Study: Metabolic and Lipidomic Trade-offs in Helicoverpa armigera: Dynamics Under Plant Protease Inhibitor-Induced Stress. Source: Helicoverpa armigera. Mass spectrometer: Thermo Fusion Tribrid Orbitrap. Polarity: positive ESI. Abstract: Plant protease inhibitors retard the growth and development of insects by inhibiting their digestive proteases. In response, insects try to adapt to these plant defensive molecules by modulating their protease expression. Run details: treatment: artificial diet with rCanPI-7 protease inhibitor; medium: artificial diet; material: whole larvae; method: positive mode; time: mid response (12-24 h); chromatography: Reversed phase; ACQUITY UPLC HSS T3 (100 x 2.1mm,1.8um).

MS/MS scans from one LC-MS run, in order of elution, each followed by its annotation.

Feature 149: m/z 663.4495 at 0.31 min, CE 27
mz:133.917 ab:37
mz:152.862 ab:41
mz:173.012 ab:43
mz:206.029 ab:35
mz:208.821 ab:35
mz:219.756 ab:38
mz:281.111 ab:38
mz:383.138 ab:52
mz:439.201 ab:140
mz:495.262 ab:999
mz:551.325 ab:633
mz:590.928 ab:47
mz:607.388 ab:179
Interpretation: Tris(2,4-di-tert-butylphenyl)phosphate, C42H63O4P, [M+H]+, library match (level 2). SMILES CC(C)(C)c1cc(C(C)(C)C)ccc1OP(=O)(Oc1ccc(C(C)(C)C)cc1C(C)(C)C)Oc1ccc(C(C)(C)C)cc1C(C)(C)C. Class: Organic acids and derivatives / Organic phosphoric acids and derivatives.
Fragment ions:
- m/z 607.388 C38H56O4P+
- m/z 551.325 C34H48O4P+
- m/z 495.262 C30H40O4P+
- m/z 439.201 C26H32O4P+
- m/z 383.138 C22H24O4P+

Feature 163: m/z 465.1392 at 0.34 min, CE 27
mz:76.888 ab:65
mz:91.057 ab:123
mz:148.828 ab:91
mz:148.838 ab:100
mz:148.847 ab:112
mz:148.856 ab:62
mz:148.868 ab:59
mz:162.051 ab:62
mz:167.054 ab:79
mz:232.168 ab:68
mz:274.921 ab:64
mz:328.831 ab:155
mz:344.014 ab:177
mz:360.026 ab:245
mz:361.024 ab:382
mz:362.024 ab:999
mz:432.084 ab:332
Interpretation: Unassigned.

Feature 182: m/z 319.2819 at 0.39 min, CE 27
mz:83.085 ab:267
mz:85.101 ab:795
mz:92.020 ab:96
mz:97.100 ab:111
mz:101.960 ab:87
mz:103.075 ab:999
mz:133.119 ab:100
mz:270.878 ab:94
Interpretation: Ion C18H39O4+, likely [M+H]+ of C18H38O4; structure open. Likely class: Organooxygen compounds. Estimated probability 0.94.
Fragment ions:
- m/z 103.075 C5H11O2+
- m/z 97.100 C7H13+
- m/z 85.101 C6H13+
- m/z 83.085 C6H11+
Ranked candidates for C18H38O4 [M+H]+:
- 1-[2-[2-(2-methoxyethoxy)ethoxy]ethoxy]undecane, CCCCCCCCCCCOCCOCCOCCOC, p=0.11
- none of these, p=0.89

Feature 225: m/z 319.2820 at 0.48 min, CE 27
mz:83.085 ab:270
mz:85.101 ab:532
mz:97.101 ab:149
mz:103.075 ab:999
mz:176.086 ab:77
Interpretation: Ion C18H39O4+, likely [M+H]+ of C18H38O4; structure open. Likely class: Organooxygen compounds. Estimated probability 0.95.
Fragment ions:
- m/z 103.075 C5H11O2+
- m/z 97.101 C7H13+
- m/z 85.101 C6H13+
- m/z 83.085 C6H11+
Ranked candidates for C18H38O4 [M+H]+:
- 1-[2-[2-(2-methoxyethoxy)ethoxy]ethoxy]undecane, CCCCCCCCCCCOCCOCCOCCOC, p=0.11
- none of these, p=0.89

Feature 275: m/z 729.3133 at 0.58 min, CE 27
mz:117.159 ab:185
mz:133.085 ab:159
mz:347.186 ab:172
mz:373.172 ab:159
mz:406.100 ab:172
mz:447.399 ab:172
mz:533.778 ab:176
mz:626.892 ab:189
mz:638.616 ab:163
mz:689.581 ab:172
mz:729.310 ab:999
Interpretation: No annotation.

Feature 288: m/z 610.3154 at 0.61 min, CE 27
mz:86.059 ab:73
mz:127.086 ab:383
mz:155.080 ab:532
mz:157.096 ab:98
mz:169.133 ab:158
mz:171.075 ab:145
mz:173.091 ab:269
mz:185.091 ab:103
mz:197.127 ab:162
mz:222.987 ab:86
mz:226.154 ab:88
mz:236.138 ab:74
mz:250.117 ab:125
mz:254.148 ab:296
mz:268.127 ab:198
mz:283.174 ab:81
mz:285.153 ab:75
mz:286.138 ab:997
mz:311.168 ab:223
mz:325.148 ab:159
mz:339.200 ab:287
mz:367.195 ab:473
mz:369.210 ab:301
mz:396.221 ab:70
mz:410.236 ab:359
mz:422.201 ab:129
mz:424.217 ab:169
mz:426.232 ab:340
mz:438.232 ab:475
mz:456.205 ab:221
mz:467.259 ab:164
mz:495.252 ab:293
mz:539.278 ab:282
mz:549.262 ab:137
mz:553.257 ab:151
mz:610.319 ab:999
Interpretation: No annotation.

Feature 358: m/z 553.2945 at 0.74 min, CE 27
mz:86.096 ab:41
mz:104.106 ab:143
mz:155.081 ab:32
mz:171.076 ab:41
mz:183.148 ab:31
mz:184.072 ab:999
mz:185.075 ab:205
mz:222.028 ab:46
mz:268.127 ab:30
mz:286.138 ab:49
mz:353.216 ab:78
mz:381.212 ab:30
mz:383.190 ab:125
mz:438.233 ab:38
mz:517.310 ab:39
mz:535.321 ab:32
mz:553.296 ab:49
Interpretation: Not annotated.

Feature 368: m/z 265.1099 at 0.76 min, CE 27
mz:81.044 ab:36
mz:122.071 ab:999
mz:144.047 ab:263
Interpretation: Ion formula C12H17N4OS+; adduct and structure open. Likely class: Diazines. Estimated probability 1.00.
Fragment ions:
- m/z 144.047 C6H10NOS+
- m/z 122.071 C6H8N3+

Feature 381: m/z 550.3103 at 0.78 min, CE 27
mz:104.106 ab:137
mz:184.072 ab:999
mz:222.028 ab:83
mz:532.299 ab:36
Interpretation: Ion formula C26H49NO9P+; adduct and structure open. Likely class: Glycerophospholipids. Estimated probability 0.93.
Fragment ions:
- m/z 184.072 C5H15NO4P+
- m/z 104.106 C5H14NO+

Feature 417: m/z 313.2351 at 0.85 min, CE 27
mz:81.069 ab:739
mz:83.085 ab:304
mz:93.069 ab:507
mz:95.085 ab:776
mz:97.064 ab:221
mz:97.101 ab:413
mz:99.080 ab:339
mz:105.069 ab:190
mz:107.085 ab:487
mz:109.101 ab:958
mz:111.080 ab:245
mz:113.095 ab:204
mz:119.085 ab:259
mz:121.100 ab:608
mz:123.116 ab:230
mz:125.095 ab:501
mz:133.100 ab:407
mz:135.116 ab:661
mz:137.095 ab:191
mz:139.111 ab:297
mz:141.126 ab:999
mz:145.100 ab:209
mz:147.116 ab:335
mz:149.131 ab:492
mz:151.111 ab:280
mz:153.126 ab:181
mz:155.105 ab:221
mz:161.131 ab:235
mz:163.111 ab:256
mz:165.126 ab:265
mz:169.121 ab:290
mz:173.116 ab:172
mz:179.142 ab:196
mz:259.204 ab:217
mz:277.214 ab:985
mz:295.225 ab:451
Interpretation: Ion formula C18H33O4+; adduct and structure open. This ion alone may not settle the call. Estimated probability 0.95.
Fragment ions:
- m/z 295.225 C18H31O3+
- m/z 277.214 C18H29O2+
- m/z 259.204 C18H27O+
- m/z 179.142 C12H19O+
- m/z 173.116 C9H17O3+
- m/z 169.121 C10H17O2+
- m/z 165.126 C11H17O+
- m/z 163.111 C11H15O+
- m/z 161.131 C12H17+
- m/z 155.105 C9H15O2+
- m/z 153.126 C10H17O+
- m/z 151.111 C10H15O+
- m/z 149.131 C11H17+
- m/z 147.116 C11H15+
- m/z 145.100 C11H13+
- m/z 141.126 C9H17O+
- m/z 139.111 C9H15O+
- m/z 137.095 C9H13O+
- m/z 135.116 C10H15+
- m/z 133.100 C10H13+
- m/z 125.095 C8H13O+
- m/z 123.116 C9H15+
- m/z 121.100 C9H13+
- m/z 119.085 C9H11+
- m/z 113.095 C7H13O+
- m/z 111.080 C7H11O+
- m/z 109.101 C8H13+
- m/z 107.085 C8H11+
- m/z 105.069 C8H9+
- m/z 99.080 C6H11O+
- m/z 97.101 C7H13+
- m/z 97.064 C6H9O+
- m/z 95.085 C7H11+
- m/z 93.069 C7H9+
- m/z 83.085 C6H11+
- m/z 81.069 C6H9+

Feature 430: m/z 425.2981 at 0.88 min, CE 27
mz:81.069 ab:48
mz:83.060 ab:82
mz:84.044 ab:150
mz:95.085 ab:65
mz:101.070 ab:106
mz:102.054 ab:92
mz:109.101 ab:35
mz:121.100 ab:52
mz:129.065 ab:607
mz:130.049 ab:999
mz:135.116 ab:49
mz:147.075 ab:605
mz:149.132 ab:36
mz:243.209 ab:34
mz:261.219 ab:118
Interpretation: Ion C23H41N2O5+, likely [M+H]+ of C23H40N2O5; structure open. Likely class: Carboxylic acids and derivatives. Estimated probability 0.90.
Fragment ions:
- m/z 261.219 C18H29O+
- m/z 147.075 C5H11N2O3+
- m/z 135.116 C10H15+
- m/z 130.049 C5H8NO3+
- m/z 129.065 C5H9N2O2+
- m/z 121.100 C9H13+
- m/z 102.054 C4H8NO2+
- m/z 101.070 C4H9N2O+
- m/z 95.085 C7H11+
- m/z 84.044 C4H6NO+
- m/z 83.060 C4H7N2+
- m/z 81.069 C6H9+

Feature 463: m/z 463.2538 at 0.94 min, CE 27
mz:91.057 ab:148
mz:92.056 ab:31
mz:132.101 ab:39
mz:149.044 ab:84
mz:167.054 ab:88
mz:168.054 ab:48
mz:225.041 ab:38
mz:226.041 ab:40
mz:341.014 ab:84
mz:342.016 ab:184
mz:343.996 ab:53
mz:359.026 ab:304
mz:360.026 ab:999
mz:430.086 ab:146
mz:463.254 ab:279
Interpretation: Unassigned.

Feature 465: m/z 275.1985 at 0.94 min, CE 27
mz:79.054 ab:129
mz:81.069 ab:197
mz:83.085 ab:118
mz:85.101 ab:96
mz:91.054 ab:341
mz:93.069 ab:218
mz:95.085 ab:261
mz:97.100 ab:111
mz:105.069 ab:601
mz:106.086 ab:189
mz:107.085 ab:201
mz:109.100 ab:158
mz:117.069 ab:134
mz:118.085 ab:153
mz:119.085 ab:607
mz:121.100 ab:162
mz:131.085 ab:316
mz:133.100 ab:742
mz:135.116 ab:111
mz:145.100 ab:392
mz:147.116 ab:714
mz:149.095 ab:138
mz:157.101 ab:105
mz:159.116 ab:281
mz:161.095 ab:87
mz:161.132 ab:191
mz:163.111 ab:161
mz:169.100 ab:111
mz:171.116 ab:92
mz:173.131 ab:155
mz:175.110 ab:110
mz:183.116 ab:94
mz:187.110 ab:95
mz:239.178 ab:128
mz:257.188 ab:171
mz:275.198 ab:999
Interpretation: Best ion formula, uncertain: C18H27O2+. This ion alone may not settle the call. Estimated probability 0.56.
Fragment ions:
- m/z 275.198 precursor
- m/z 257.188 C18H25O+
- m/z 239.178 C18H23+
- m/z 187.110 C13H15O+
- m/z 175.110 C12H15O+
- m/z 173.131 C13H17+
- m/z 171.116 C13H15+
- m/z 163.111 C11H15O+
- m/z 161.132 C12H17+
- m/z 161.095 C11H13O+
- m/z 159.116 C12H15+
- m/z 157.101 C12H13+
- m/z 149.095 C10H13O+
- m/z 147.116 C11H15+
- m/z 145.100 C11H13+
- m/z 135.116 C10H15+
- m/z 133.100 C10H13+
- m/z 131.085 C10H11+
- m/z 121.100 C9H13+
- m/z 119.085 C9H11+
- m/z 117.069 C9H9+
- m/z 109.100 C8H13+
- m/z 107.085 C8H11+
- m/z 105.069 C8H9+
- m/z 97.100 C7H13+
- m/z 95.085 C7H11+
- m/z 93.069 C7H9+
- m/z 91.054 C7H7+
- m/z 85.101 C6H13+
- m/z 83.085 C6H11+
- m/z 81.069 C6H9+
- m/z 79.054 C6H7+

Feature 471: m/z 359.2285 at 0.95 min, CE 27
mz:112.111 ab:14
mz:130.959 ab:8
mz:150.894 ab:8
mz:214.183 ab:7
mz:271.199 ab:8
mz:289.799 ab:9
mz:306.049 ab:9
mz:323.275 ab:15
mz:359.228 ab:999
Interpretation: No annotation.

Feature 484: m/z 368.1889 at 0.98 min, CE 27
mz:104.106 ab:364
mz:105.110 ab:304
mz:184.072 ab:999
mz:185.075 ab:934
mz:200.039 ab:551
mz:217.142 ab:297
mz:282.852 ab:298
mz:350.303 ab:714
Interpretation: Unassigned.

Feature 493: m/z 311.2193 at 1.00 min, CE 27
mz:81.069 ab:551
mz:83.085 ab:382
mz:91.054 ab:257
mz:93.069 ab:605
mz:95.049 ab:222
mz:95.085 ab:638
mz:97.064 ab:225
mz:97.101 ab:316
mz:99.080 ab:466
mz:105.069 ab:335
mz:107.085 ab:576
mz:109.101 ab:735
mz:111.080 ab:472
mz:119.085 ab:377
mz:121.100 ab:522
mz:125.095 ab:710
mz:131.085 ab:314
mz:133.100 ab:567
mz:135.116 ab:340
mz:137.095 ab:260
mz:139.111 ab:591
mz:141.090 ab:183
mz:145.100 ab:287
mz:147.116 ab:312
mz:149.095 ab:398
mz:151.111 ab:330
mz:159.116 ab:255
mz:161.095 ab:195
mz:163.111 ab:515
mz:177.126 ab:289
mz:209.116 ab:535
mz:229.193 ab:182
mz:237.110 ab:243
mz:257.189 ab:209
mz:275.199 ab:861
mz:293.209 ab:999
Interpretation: Ion formula C18H31O4+; adduct and structure open. Likely class: Fatty Acyls. Estimated probability 1.00.
Fragment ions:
- m/z 293.209 C18H29O3+
- m/z 275.199 C18H27O2+
- m/z 257.189 C18H25O+
- m/z 229.193 C17H25+
- m/z 209.116 C12H17O3+
- m/z 177.126 C12H17O+
- m/z 163.111 C11H15O+
- m/z 161.095 C11H13O+
- m/z 159.116 C12H15+
- m/z 151.111 C10H15O+
- m/z 149.095 C10H13O+
- m/z 147.116 C11H15+
- m/z 145.100 C11H13+
- m/z 141.090 C8H13O2+
- m/z 139.111 C9H15O+
- m/z 137.095 C9H13O+
- m/z 135.116 C10H15+
- m/z 133.100 C10H13+
- m/z 131.085 C10H11+
- m/z 125.095 C8H13O+
- m/z 121.100 C9H13+
- m/z 119.085 C9H11+
- m/z 111.080 C7H11O+
- m/z 109.101 C8H13+
- m/z 107.085 C8H11+
- m/z 105.069 C8H9+
- m/z 99.080 C6H11O+
- m/z 97.101 C7H13+
- m/z 97.064 C6H9O+
- m/z 95.085 C7H11+
- m/z 95.049 C6H7O+
- m/z 93.069 C7H9+
- m/z 91.054 C7H7+
- m/z 83.085 C6H11+
- m/z 81.069 C6H9+

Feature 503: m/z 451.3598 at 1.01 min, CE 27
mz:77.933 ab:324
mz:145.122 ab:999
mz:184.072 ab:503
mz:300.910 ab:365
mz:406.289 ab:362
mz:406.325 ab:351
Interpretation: Unknown.

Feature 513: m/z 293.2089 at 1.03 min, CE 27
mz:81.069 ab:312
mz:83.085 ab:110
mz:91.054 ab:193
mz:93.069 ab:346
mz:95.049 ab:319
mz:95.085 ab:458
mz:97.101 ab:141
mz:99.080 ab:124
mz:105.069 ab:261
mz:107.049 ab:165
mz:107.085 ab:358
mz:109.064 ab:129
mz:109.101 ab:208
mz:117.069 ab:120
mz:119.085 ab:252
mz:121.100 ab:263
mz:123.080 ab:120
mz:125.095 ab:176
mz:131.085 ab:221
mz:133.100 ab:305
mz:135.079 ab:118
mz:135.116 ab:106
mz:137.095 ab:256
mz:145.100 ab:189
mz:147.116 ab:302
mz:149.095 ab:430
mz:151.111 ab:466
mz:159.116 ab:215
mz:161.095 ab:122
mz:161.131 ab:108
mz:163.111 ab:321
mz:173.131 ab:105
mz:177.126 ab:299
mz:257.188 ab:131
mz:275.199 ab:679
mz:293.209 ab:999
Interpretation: Ion formula C18H29O3+; adduct and structure open. Likely class: Fatty Acyls. Estimated probability 1.00.
Fragment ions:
- m/z 293.209 precursor
- m/z 275.199 C18H27O2+
- m/z 257.188 C18H25O+
- m/z 177.126 C12H17O+
- m/z 173.131 C13H17+
- m/z 163.111 C11H15O+
- m/z 161.131 C12H17+
- m/z 161.095 C11H13O+
- m/z 159.116 C12H15+
- m/z 151.111 C10H15O+
- m/z 149.095 C10H13O+
- m/z 147.116 C11H15+
- m/z 145.100 C11H13+
- m/z 137.095 C9H13O+
- m/z 135.116 C10H15+
- m/z 135.079 C9H11O+
- m/z 133.100 C10H13+
- m/z 131.085 C10H11+
- m/z 125.095 C8H13O+
- m/z 123.080 C8H11O+
- m/z 121.100 C9H13+
- m/z 119.085 C9H11+
- m/z 117.069 C9H9+
- m/z 109.101 C8H13+
- m/z 109.064 C7H9O+
- m/z 107.085 C8H11+
- m/z 107.049 C7H7O+
- m/z 105.069 C8H9+
- m/z 99.080 C6H11O+
- m/z 97.101 C7H13+
- m/z 95.085 C7H11+
- m/z 95.049 C6H7O+
- m/z 93.069 C7H9+
- m/z 91.054 C7H7+
- m/z 83.085 C6H11+
- m/z 81.069 C6H9+
